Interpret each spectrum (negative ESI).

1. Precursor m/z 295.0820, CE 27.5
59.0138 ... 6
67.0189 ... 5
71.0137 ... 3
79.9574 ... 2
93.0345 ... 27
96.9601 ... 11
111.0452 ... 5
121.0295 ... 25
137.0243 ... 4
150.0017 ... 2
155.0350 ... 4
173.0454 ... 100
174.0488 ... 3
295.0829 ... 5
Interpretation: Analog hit: 4-O-Cinnamoylquinic acid | O=C(C=Cc1ccccc1)OC1C(O)CC(O)(C(=O)O)CC1O | [M-H]- | delta -26.0157 | -C2H2. That gives C14H16O7 ([M-H]-). Most simply C2H2 fewer, position undetermined. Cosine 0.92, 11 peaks.
Fragment ions: 295.0829: precursor | 173.0454: C7H9O5- | 155.0350: C7H7O4- | 137.0243: C7H5O3- | 121.0295: C7H5O2- | 111.0452: C6H7O2- | 93.0345: C6H5O- | 71.0137: C3H3O2- | 67.0189: C4H3O- | 59.0138: C2H3O2-

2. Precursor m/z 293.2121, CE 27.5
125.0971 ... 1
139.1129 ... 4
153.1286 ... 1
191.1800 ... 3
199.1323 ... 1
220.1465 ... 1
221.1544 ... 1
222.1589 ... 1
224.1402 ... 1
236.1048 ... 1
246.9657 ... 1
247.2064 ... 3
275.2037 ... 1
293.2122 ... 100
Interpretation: The ion is C18H29O3-. Class: Fatty Acyls. Confidence 1.00.
Fragment ions: 293.2122: precursor | 247.2064: C17H27O- loss of CH2O2 | 221.1544: C14H21O2- loss of C4H8O | 220.1465: C14H20O2-• | 191.1800: C14H23- | 153.1286: C10H17O- | 139.1129: C9H15O- | 125.0971: C8H13O-

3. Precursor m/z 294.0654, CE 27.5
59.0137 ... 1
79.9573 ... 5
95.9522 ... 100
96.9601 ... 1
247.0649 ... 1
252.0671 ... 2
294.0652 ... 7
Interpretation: Best formula C10H17NO7S as [M-H]-; not identified further.

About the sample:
Species named by the depositors: Coffea arabica
Mass spectrometer: Q Exactive
Dataset: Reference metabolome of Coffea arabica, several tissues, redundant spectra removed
